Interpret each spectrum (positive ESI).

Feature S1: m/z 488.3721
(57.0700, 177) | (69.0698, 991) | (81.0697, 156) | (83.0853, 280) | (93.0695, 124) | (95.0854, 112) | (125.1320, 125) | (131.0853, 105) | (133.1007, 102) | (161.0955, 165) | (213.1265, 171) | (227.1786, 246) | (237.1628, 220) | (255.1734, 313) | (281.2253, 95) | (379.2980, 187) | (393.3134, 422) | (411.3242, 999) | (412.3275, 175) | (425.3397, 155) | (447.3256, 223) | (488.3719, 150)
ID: Composition C30H50NO4+; not identified further. Likely class: Steroids and steroid derivatives. Confidence 0.99. Retention time: 9.6 min.
Peak assignments: 57.0700 C4H9+; 69.0698 C5H9+; 81.0697 C6H9+; 83.0853 C6H11+; 93.0695 C7H9+; 95.0854 C7H11+; 125.1320 C9H17+; 131.0853 C10H11+; 133.1007 C10H13+; 161.0955 C11H13O+; 213.1265 C15H17O+; 227.1786 C17H23+; 237.1628 C18H21+; 255.1734 C18H23O+; 281.2253 C21H29+; 379.2980 C27H39O+; 393.3134 C28H41O+ (loss of C2H9NO3); 411.3242 C28H43O2+ (loss of C2H7NO2); 425.3397 C29H45O2+ (loss of CH5NO2); 488.3719 precursor

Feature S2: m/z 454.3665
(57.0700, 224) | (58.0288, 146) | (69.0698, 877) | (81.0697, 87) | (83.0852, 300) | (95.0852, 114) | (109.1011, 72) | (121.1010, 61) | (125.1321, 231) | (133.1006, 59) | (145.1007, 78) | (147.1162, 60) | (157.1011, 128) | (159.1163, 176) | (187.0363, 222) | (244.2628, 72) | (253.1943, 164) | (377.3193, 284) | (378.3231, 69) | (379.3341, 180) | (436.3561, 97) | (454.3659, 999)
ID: Tentative composition C30H48NO2+. Confidence 0.67. Retention time: 10.2 min.
Peak assignments: 57.0700 C4H9+; 58.0288 C2H4NO+; 69.0698 C5H9+; 81.0697 C6H9+; 83.0852 C6H11+; 95.0852 C7H11+; 109.1011 C8H13+; 125.1321 C9H17+; 133.1006 C10H13+; 145.1007 C11H13+; 147.1162 C11H15+; 157.1011 C12H13+; 159.1163 C12H15+; 244.2628 C15H34NO+; 253.1943 C19H25+; 377.3193 C28H41+ (loss of C2H7NO2); 379.3341 C28H43+ (loss of C2H5NO2); 436.3561 C30H46NO+ (loss of H2O); 454.3659 precursor

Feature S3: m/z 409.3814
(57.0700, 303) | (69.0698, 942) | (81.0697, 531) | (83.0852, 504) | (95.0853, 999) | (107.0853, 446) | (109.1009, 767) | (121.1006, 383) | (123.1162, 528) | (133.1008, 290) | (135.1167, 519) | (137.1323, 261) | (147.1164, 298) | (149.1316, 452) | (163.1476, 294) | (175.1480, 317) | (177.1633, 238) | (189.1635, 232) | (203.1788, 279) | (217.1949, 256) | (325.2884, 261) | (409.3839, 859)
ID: Composition C30H49+; not identified further. Confidence 1.00. Retention time: 10.8 min.
Peak assignments: 57.0700 C4H9+; 69.0698 C5H9+; 81.0697 C6H9+; 83.0852 C6H11+; 95.0853 C7H11+; 107.0853 C8H11+; 109.1009 C8H13+; 123.1162 C9H15+; 133.1008 C10H13+; 135.1167 C10H15+; 137.1323 C10H17+; 147.1164 C11H15+; 149.1316 C11H17+; 163.1476 C12H19+; 175.1480 C13H19+; 177.1633 C13H21+; 189.1635 C14H21+; 203.1788 C15H23+; 217.1949 C16H25+; 325.2884 C24H37+ (loss of C6H12); 409.3839 precursor

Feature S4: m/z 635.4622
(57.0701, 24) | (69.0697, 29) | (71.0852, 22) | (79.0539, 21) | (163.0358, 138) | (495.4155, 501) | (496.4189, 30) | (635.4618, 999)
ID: Not annotated. Retention time: 10.9 min.

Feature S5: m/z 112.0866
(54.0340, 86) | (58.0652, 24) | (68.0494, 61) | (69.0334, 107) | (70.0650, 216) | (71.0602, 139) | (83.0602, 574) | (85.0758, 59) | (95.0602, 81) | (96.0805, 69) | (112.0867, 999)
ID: Likely formula C5H9N3 ([M+H]+, ion C5H10N3+). Confidence 0.92. Retention time: 11.8 min.
Peak assignments: 54.0340 C3H4N+ (loss of C2H6N2); 58.0652 C3H8N+ (loss of C2H2N2); 68.0494 C4H6N+ (loss of CH4N2); 70.0650 C4H8N+ (loss of CH2N2); 71.0602 C3H7N2+ (loss of C2H3N); 83.0602 C4H7N2+ (loss of CH3N); 85.0758 C4H9N2+ (loss of HCN); 95.0602 C5H7N2+ (loss of NH3); 112.0867 precursor

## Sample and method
Organism: Alternaria
Mass spectrometer: Q Exactive
Study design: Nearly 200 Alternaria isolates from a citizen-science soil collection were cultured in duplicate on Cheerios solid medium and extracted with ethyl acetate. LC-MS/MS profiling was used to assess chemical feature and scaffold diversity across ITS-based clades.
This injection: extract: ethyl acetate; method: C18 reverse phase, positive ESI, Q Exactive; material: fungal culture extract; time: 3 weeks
Title: Chemical and Genetic Fungal Diversity
